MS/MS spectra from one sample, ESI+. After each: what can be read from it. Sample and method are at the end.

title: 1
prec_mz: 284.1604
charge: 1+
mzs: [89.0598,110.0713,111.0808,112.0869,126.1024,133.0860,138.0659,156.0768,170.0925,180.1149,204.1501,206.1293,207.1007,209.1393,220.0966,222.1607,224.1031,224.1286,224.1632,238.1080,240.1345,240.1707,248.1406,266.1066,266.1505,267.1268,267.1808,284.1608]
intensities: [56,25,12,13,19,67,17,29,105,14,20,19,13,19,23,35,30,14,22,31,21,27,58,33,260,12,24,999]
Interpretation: Tentative composition C13H22N3O4+. (p = 0.85). Eluted at 215 s.
Peak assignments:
- m/z 284.1608 precursor
- m/z 266.1505 C13H20N3O3+ loss of H2O
- m/z 240.1707 C12H22N3O2+ loss of CO2
- m/z 240.1345 C11H18N3O3+ loss of C2H4O
- m/z 238.1080 C12H16NO4+ loss of CH6N2
- m/z 224.1286 C12H18NO3+ loss of CH4N2O
- m/z 224.1031 C10H14N3O3+ loss of C3H8O
- m/z 222.1607 C12H20N3O+ loss of CH2O3
- m/z 220.0966 C12H14NO3+ loss of CH8N2O
- m/z 207.1007 C12H15O3+ loss of CH7N3O
- m/z 206.1293 C11H16N3O+ loss of C2H6O3
- m/z 204.1501 C12H18N3+ loss of CH4O4
- m/z 170.0925 C7H12N3O2+
- m/z 156.0768 C6H10N3O2+
- m/z 138.0659 C6H8N3O+
- m/z 133.0860 C6H13O3+
- m/z 126.1024 C6H12N3+
- m/z 112.0869 C5H10N3+
- m/z 111.0808 C7H11O+
- m/z 110.0713 C5H8N3+
- m/z 89.0598 C4H9O2+

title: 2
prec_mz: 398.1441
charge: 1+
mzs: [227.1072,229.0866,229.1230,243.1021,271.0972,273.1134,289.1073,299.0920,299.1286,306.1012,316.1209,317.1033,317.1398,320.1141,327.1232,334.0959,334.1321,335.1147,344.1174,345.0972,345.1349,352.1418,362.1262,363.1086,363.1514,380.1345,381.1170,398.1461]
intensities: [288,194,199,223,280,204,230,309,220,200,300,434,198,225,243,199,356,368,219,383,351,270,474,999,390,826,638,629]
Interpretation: Ion formula C18H24NO9+; adduct and structure open. (p = 1.00). Eluted at 187 s.
Peak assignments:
- m/z 398.1461 precursor
- m/z 381.1170 C18H21O9+ loss of NH3
- m/z 380.1345 C18H22NO8+ loss of H2O
- m/z 363.1086 C18H19O8+ loss of H2O + NH3
- m/z 345.0972 C18H17O7+ loss of 2 H2O + NH3
- m/z 299.0920 C17H15O5+ loss of CH9NO4
- m/z 289.1073 C16H17O5+
- m/z 271.0972 C16H15O4+
- m/z 243.1021 C15H15O3+
- m/z 229.1230 C15H17O2+
- m/z 229.0866 C14H13O3+
- m/z 227.1072 C15H15O2+

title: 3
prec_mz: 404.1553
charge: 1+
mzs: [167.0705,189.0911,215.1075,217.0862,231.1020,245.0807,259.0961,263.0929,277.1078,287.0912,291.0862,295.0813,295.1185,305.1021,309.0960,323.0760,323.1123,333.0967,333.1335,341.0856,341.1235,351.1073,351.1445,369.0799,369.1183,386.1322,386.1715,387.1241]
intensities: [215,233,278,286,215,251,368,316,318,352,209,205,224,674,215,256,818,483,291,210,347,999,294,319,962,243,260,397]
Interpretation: C17H26NO10+; most likely C17H22O10 as [M+NH4]+. No structure assigned. (p = 0.97). Eluted at 179 s.
Peak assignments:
- m/z 369.1183 C17H21O9+ loss of H2O + NH3
- m/z 351.1073 C17H19O8+ loss of 2 H2O + NH3
- m/z 341.1235 C16H21O8+ loss of CH5NO2
- m/z 333.0967 C17H17O7+ loss of H9NO3
- m/z 323.1123 C16H19O7+ loss of CH7NO3
- m/z 323.0760 C15H15O8+ loss of C2H11NO2
- m/z 309.0960 C15H17O7+ loss of C2H9NO3
- m/z 305.1021 C16H17O6+ loss of CH9NO4
- m/z 295.1185 C15H19O6+
- m/z 295.0813 C14H15O7+
- m/z 291.0862 C15H15O6+
- m/z 287.0912 C16H15O5+
- m/z 277.1078 C15H17O5+
- m/z 259.0961 C15H15O4+
- m/z 245.0807 C14H13O4+
- m/z 231.1020 C14H15O3+
- m/z 217.0862 C13H13O3+
- m/z 215.1075 C14H15O2+
- m/z 189.0911 C12H13O2+
- m/z 167.0705 C9H11O3+

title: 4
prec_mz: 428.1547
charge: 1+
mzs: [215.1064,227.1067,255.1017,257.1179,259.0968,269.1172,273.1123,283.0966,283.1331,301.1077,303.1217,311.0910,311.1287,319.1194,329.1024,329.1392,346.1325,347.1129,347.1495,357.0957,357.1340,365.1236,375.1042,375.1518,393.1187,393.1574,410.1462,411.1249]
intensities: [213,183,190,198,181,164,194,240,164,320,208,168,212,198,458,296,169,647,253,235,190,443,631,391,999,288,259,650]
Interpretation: Ion formula C19H26NO10+; adduct and structure open. (p = 0.99). Eluted at 204 s.
Peak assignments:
- m/z 393.1187 C19H21O9+ loss of H2O + NH3
- m/z 375.1518 C16H25NO9+•
- m/z 365.1236 C18H21O8+ loss of CH5NO2
- m/z 347.1129 C18H19O7+ loss of CH7NO3
- m/z 329.1024 C18H17O6+ loss of CH9NO4
- m/z 311.0910 C18H15O5+
- m/z 301.1077 C17H17O5+
- m/z 283.1331 C18H19O3+
- m/z 283.0966 C17H15O4+
- m/z 273.1123 C16H17O4+
- m/z 269.1172 C17H17O3+
- m/z 259.0968 C15H15O4+
- m/z 257.1179 C16H17O3+
- m/z 255.1017 C16H15O3+
- m/z 227.1067 C15H15O2+
- m/z 215.1064 C14H15O2+

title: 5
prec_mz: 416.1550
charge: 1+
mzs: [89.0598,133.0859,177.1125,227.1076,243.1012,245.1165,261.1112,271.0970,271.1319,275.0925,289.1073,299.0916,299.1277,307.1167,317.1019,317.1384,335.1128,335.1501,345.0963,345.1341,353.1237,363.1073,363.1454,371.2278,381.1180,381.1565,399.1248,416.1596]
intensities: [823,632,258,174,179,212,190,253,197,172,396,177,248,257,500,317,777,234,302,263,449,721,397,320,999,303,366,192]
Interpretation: C18H26NO10+; most likely C18H22O10 as [M+NH4]+. No structure assigned. (p = 0.96). Eluted at 216 s.
Peak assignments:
- m/z 416.1596 precursor
- m/z 381.1180 C18H21O9+ loss of H2O + NH3
- m/z 363.1073 C18H19O8+ loss of 2 H2O + NH3
- m/z 353.1237 C17H21O8+ loss of CH5NO2
- m/z 345.0963 C18H17O7+ loss of H9NO3
- m/z 335.1128 C17H19O7+ loss of CH7NO3
- m/z 317.1019 C17H17O6+ loss of CH9NO4
- m/z 299.0916 C17H15O5+
- m/z 289.1073 C16H17O5+
- m/z 271.0970 C16H15O4+
- m/z 245.1165 C15H17O3+
- m/z 243.1012 C15H15O3+
- m/z 227.1076 C15H15O2+
- m/z 177.1125 C8H17O4+
- m/z 133.0859 C6H13O3+
- m/z 89.0598 C4H9O2+

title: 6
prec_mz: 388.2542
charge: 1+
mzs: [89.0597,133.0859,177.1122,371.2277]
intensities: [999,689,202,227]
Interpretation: C16H34O9, seen as [M+NH4]+; assigned to Octaethylene glycol, OCCOCCOCCOCCOCCOCCOCCOCCO. Class: Organooxygen compounds. (p = 0.91). Eluted at 218 s.
Peak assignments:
- m/z 371.2277 C16H35O9+ loss of NH3
- m/z 177.1122 C8H17O4+
- m/z 133.0859 C6H13O3+
- m/z 89.0597 C4H9O2+
Ranked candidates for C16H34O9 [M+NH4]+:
- Octaethylene glycol, OCCOCCOCCOCCOCCOCCOCCOCCO (0.91)
- not listed (0.09)

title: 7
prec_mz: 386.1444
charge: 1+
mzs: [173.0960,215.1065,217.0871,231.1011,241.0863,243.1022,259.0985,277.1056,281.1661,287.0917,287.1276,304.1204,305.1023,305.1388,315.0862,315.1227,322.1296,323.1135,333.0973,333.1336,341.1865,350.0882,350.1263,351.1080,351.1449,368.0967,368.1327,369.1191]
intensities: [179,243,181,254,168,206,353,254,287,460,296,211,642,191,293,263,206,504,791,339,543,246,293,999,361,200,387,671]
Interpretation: Ion formula C17H24NO9+; adduct and structure open. (p = 1.00). Eluted at 178 s.
Peak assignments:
- m/z 369.1191 C17H21O9+ loss of NH3
- m/z 351.1080 C17H19O8+ loss of H2O + NH3
- m/z 333.0973 C17H17O7+ loss of 2 H2O + NH3
- m/z 323.1135 C16H19O7+ loss of CH5NO2
- m/z 322.1296 C16H20NO6+ loss of CH2O2 + H2O
- m/z 315.0862 C17H15O6+ loss of H9NO3
- m/z 305.1023 C16H17O6+ loss of CH7NO3
- m/z 287.0917 C16H15O5+ loss of CH9NO4
- m/z 243.1022 C15H15O3+
- m/z 241.0863 C15H13O3+
- m/z 231.1011 C14H15O3+
- m/z 215.1065 C14H15O2+
- m/z 173.0960 C12H13O+

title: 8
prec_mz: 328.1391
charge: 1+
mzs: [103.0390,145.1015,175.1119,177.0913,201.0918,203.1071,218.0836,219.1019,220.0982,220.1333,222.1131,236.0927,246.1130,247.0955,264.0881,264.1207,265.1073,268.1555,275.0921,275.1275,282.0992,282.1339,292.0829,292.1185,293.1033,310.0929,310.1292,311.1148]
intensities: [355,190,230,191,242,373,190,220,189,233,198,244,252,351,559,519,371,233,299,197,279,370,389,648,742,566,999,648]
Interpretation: Ion formula C15H22NO7+; adduct and structure open. (p = 0.99). Eluted at 188 s.
Peak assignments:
- m/z 310.1292 C15H20NO6+ loss of H2O
- m/z 292.1185 C15H18NO5+ loss of 2 H2O
- m/z 282.1339 C14H20NO5+ loss of CH2O2
- m/z 275.0921 C15H15O5+ loss of 2 H2O + NH3
- m/z 265.1073 C14H17O5+ loss of CH5NO2
- m/z 246.1130 C14H16NO3+ loss of CH6O4
- m/z 236.0927 C12H14NO4+ loss of C3H8O3
- m/z 222.1131 C12H16NO3+
- m/z 220.1333 C13H18NO2+
- m/z 219.1019 C13H15O3+
- m/z 203.1071 C13H15O2+
- m/z 201.0918 C13H13O2+
- m/z 177.0913 C11H13O2+
- m/z 175.1119 C12H15O+
- m/z 145.1015 C11H13+
- m/z 103.0390 C4H7O3+

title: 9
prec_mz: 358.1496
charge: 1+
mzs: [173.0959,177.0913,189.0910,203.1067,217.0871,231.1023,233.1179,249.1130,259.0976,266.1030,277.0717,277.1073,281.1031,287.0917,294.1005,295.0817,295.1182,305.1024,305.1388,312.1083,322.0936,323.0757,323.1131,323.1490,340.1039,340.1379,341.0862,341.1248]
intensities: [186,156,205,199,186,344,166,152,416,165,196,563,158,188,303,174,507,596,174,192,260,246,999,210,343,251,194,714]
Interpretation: C16H24NO8+; most likely C16H20O8 as [M+NH4]+. No structure assigned. (p = 0.96). Eluted at 191 s.
Peak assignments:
- m/z 323.1131 C16H19O7+ loss of H2O + NH3
- m/z 312.1083 C14H18NO7+ loss of C2H6O
- m/z 305.1024 C16H17O6+ loss of 2 H2O + NH3
- m/z 295.1182 C15H19O6+ loss of CH5NO2
- m/z 295.0817 C14H15O7+ loss of C2H9NO
- m/z 287.0917 C16H15O5+ loss of H9NO3
- m/z 277.1073 C15H17O5+ loss of CH7NO3
- m/z 277.0717 C14H13O6+ loss of C2H11NO2
- m/z 266.1030 C13H16NO5+ loss of C3H8O3
- m/z 249.1130 C14H17O4+
- m/z 233.1179 C14H17O3+
- m/z 231.1023 C14H15O3+
- m/z 203.1067 C13H15O2+
- m/z 189.0910 C12H13O2+
- m/z 177.0913 C11H13O2+
- m/z 173.0959 C12H13O+

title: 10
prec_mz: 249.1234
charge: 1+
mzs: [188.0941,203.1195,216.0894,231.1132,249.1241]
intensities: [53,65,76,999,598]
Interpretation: C13H17N2O3+; most likely C13H16N2O3 as [M+H]+. No structure assigned. (p = 0.73). Eluted at 178 s.
Peak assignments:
- m/z 249.1241 precursor
- m/z 231.1132 C13H15N2O2+ loss of H2O
Ranked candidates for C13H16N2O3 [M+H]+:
- CC1=C(N2CC2)C(=O)C(CCO)=C(N2CC2)C1=O (0.07)
- Cc1c(CO)c2c(n1C)C(=O)C=C(N(C)C)C2=O (0.07)
- not listed (0.86)

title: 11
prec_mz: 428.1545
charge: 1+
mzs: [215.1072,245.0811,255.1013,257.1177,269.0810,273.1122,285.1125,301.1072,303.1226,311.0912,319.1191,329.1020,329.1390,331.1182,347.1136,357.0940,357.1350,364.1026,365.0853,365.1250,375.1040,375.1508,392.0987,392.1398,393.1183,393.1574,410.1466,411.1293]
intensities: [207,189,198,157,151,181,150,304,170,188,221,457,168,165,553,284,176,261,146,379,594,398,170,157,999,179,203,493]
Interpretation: Ion formula C19H26NO10+; adduct and structure open. (p = 0.99). Eluted at 179 s.
Peak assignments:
- m/z 411.1293 C19H23O10+ loss of NH3
- m/z 393.1183 C19H21O9+ loss of H2O + NH3
- m/z 364.1026 C17H18NO8+ loss of C2H8O2
- m/z 347.1136 C18H19O7+ loss of CH7NO3
- m/z 331.1182 C18H19O6+ loss of CH7NO4
- m/z 329.1020 C18H17O6+ loss of CH9NO4
- m/z 311.0912 C18H15O5+
- m/z 303.1226 C17H19O5+
- m/z 301.1072 C17H17O5+
- m/z 285.1125 C17H17O4+
- m/z 273.1122 C16H17O4+
- m/z 269.0810 C16H13O4+
- m/z 257.1177 C16H17O3+
- m/z 255.1013 C16H15O3+
- m/z 245.0811 C14H13O4+
- m/z 215.1072 C14H15O2+

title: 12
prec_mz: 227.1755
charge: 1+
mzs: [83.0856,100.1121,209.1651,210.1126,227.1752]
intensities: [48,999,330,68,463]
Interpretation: Ion formula C12H23N2O2+; adduct and structure open. (p = 0.99). Eluted at 181 s.
Peak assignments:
- m/z 227.1752 precursor
- m/z 209.1651 C12H21N2O+ loss of H2O
- m/z 100.1121 C6H14N+
- m/z 83.0856 C6H11+

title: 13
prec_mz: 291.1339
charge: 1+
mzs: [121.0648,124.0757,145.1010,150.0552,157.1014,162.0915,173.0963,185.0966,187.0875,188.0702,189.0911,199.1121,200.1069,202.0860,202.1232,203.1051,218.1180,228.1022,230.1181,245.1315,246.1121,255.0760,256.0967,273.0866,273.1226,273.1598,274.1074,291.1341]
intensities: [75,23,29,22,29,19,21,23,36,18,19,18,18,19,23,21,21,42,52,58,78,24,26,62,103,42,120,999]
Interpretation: Ion formula C15H19N2O4+; adduct and structure open. (p = 0.98). Eluted at 199 s.
Peak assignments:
- m/z 291.1341 precursor
- m/z 274.1074 C15H16NO4+ loss of NH3
- m/z 273.1226 C15H17N2O3+ loss of H2O
- m/z 256.0967 C15H14NO3+ loss of H2O + NH3
- m/z 246.1121 C14H16NO3+ loss of CH3NO
- m/z 230.1181 C14H16NO2+ loss of CH3NO2
- m/z 228.1022 C14H14NO2+ loss of CH5NO2
- m/z 218.1180 C13H16NO2+ loss of C2H3NO2
- m/z 202.1232 C13H16NO+ loss of C2H3NO3
- m/z 202.0860 C12H12NO2+ loss of C3H7NO2
- m/z 200.1069 C13H14NO+ loss of C2H5NO3
- m/z 199.1121 C14H15O+ loss of CH4N2O3
- m/z 189.0911 C12H13O2+
- m/z 188.0702 C11H10NO2+
- m/z 187.0875 C11H11N2O+
- m/z 185.0966 C13H13O+
- m/z 173.0963 C12H13O+
- m/z 162.0915 C10H12NO+
- m/z 157.1014 C12H13+
- m/z 150.0552 C8H8NO2+
- m/z 145.1010 C11H13+
- m/z 124.0757 C7H10NO+
- m/z 121.0648 C8H9O+

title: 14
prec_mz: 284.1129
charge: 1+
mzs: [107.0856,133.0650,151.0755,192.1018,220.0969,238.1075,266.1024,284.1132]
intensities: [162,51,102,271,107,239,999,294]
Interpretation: C13H18NO6+; most likely C13H17NO6 as [M+H]+. No structure assigned. (p = 0.95). Eluted at 190 s.
Peak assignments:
- m/z 284.1132 precursor
- m/z 266.1024 C13H16NO5+ loss of H2O
- m/z 238.1075 C12H16NO4+ loss of CH2O2
- m/z 220.0969 C12H14NO3+ loss of CH2O2 + H2O
- m/z 192.1018 C11H14NO2+ loss of C2H4O4
- m/z 151.0755 C9H11O2+
- m/z 133.0650 C9H9O+
- m/z 107.0856 C8H11+

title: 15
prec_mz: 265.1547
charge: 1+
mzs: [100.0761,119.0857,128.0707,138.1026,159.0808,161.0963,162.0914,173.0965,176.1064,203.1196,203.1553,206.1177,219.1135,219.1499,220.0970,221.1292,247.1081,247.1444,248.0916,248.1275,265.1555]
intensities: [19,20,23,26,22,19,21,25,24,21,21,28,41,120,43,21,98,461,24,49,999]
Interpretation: Ion formula C14H21N2O3+; adduct and structure open. (p = 1.00). Eluted at 188 s.
Peak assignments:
- m/z 265.1555 precursor
- m/z 248.1275 C14H18NO3+ loss of NH3
- m/z 247.1444 C14H19N2O2+ loss of H2O
- m/z 221.1292 C12H17N2O2+ loss of C2H4O
- m/z 220.0970 C12H14NO3+ loss of C2H7N
- m/z 219.1499 C13H19N2O+ loss of CH2O2
- m/z 219.1135 C12H15N2O2+ loss of C2H6O
- m/z 206.1177 C12H16NO2+ loss of C2H5NO
- m/z 203.1553 C13H19N2+ loss of CH2O3
- m/z 176.1064 C11H14NO+ loss of C3H7NO2
- m/z 173.0965 C12H13O+ loss of C2H8N2O2
- m/z 162.0914 C10H12NO+
- m/z 161.0963 C11H13O+
- m/z 159.0808 C11H11O+
- m/z 128.0707 C6H10NO2+
- m/z 119.0857 C9H11+
- m/z 100.0761 C5H10NO+

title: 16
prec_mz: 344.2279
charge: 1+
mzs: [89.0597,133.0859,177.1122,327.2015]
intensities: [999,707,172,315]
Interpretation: C14H30O8, seen as [M+NH4]+; assigned to heptaethylene glycol, OCCOCCOCCOCCOCCOCCOCCO. Class: Organooxygen compounds. (p = 0.96). Eluted at 200 s.
Peak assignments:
- m/z 327.2015 C14H31O8+ loss of NH3
- m/z 177.1122 C8H17O4+
- m/z 133.0859 C6H13O3+
- m/z 89.0597 C4H9O2+
Ranked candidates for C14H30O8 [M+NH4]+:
- heptaethylene glycol, OCCOCCOCCOCCOCCOCCOCCO (0.96)
- not listed (0.04)

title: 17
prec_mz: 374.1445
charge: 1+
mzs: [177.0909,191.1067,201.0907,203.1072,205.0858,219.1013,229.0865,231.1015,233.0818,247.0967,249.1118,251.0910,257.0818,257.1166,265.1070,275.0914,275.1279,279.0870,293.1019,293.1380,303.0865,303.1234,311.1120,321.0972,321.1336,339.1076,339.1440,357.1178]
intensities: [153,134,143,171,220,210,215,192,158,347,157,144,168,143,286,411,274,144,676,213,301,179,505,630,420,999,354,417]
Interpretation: C16H24NO9+; most likely C16H20O9 as [M+NH4]+. No structure assigned. (p = 0.99). Eluted at 204 s.
Peak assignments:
- m/z 357.1178 C16H21O9+ loss of NH3
- m/z 339.1076 C16H19O8+ loss of H2O + NH3
- m/z 321.0972 C16H17O7+ loss of 2 H2O + NH3
- m/z 311.1120 C15H19O7+ loss of CH5NO2
- m/z 303.0865 C16H15O6+ loss of H9NO3
- m/z 293.1019 C15H17O6+ loss of CH7NO3
- m/z 279.0870 C14H15O6+ loss of C2H9NO3
- m/z 275.0914 C15H15O5+ loss of CH9NO4
- m/z 265.1070 C14H17O5+
- m/z 257.0818 C15H13O4+
- m/z 251.0910 C13H15O5+
- m/z 249.1118 C14H17O4+
- m/z 247.0967 C14H15O4+
- m/z 233.0818 C13H13O4+
- m/z 231.1015 C14H15O3+
- m/z 229.0865 C14H13O3+
- m/z 219.1013 C13H15O3+
- m/z 205.0858 C12H13O3+
- m/z 203.1072 C13H15O2+
- m/z 201.0907 C13H13O2+
- m/z 191.1067 C12H15O2+
- m/z 177.0909 C11H13O2+

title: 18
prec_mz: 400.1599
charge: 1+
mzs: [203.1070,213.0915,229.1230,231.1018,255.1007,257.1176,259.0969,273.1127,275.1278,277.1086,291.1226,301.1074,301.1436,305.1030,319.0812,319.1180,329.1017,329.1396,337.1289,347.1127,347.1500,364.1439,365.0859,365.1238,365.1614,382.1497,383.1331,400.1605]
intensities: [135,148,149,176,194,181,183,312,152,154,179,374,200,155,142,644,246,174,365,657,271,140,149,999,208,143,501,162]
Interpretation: C18H26NO9+; most likely C18H22O9 as [M+NH4]+. No structure assigned. (p = 0.97). Eluted at 217 s.
Peak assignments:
- m/z 400.1605 precursor
- m/z 383.1331 C18H23O9+ loss of NH3
- m/z 382.1497 C18H24NO8+ loss of H2O
- m/z 365.1238 C18H21O8+ loss of H2O + NH3
- m/z 347.1127 C18H19O7+ loss of 2 H2O + NH3
- m/z 337.1289 C17H21O7+ loss of CH5NO2
- m/z 329.1017 C18H17O6+ loss of H9NO3
- m/z 319.1180 C17H19O6+ loss of CH7NO3
- m/z 319.0812 C16H15O7+ loss of C2H11NO2
- m/z 305.1030 C16H17O6+ loss of C2H9NO3
- m/z 301.1074 C17H17O5+ loss of CH9NO4
- m/z 291.1226 C16H19O5+
- m/z 275.1278 C16H19O4+
- m/z 273.1127 C16H17O4+
- m/z 259.0969 C15H15O4+
- m/z 257.1176 C16H17O3+
- m/z 255.1007 C16H15O3+
- m/z 231.1018 C14H15O3+
- m/z 229.1230 C15H17O2+
- m/z 213.0915 C14H13O2+
- m/z 203.1070 C13H15O2+

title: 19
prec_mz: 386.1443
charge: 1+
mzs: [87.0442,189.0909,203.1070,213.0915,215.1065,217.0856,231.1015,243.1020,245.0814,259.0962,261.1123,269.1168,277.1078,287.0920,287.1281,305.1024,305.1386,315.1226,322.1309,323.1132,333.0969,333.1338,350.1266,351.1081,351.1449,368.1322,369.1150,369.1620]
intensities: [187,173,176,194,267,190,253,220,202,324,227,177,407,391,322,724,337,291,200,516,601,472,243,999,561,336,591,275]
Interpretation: C17H24NO9+; most likely C17H20O9 as [M+NH4]+. No structure assigned. (p = 0.95). Eluted at 201 s.
Peak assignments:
- m/z 351.1081 C17H19O8+ loss of H2O + NH3
- m/z 333.0969 C17H17O7+ loss of 2 H2O + NH3
- m/z 323.1132 C16H19O7+ loss of CH5NO2
- m/z 305.1024 C16H17O6+ loss of CH7NO3
- m/z 287.0920 C16H15O5+ loss of CH9NO4
- m/z 277.1078 C15H17O5+
- m/z 261.1123 C15H17O4+
- m/z 259.0962 C15H15O4+
- m/z 245.0814 C14H13O4+
- m/z 243.1020 C15H15O3+
- m/z 231.1015 C14H15O3+
- m/z 217.0856 C13H13O3+
- m/z 215.1065 C14H15O2+
- m/z 213.0915 C14H13O2+
- m/z 203.1070 C13H15O2+
- m/z 189.0909 C12H13O2+
- m/z 87.0442 C4H7O2+

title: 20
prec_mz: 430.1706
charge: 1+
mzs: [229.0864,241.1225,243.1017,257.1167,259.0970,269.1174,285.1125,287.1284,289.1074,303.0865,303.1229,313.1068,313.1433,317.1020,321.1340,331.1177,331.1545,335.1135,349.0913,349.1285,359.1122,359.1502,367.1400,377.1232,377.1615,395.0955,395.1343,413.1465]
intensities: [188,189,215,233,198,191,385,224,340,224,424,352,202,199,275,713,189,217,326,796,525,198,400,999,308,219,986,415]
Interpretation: C19H28NO10+; most likely C19H24O10 as [M+NH4]+. No structure assigned. (p = 0.97). Eluted at 222 s.
Peak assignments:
- m/z 395.1343 C19H23O9+ loss of H2O + NH3
- m/z 377.1232 C19H21O8+ loss of 2 H2O + NH3
- m/z 367.1400 C18H23O8+ loss of CH5NO2
- m/z 359.1122 C19H19O7+ loss of H9NO3
- m/z 349.1285 C18H21O7+ loss of CH7NO3
- m/z 349.0913 C17H17O8+ loss of C2H11NO2
- m/z 335.1135 C17H19O7+ loss of C2H9NO3
- m/z 331.1177 C18H19O6+ loss of CH9NO4
- m/z 321.1340 C17H21O6+
- m/z 317.1020 C17H17O6+
- m/z 313.1068 C18H17O5+
- m/z 303.1229 C17H19O5+
- m/z 303.0865 C16H15O6+
- m/z 289.1074 C16H17O5+
- m/z 287.1284 C17H19O4+
- m/z 285.1125 C17H17O4+
- m/z 269.1174 C17H17O3+
- m/z 257.1167 C16H17O3+
- m/z 241.1225 C16H17O2+
- m/z 229.0864 C14H13O3+

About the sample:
Source given for the study: environmental samples
MS platform: Q Exactive
Sample: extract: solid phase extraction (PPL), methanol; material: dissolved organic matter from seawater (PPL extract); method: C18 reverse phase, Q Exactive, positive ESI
Dataset: Lab ETNP 2017 and 2018
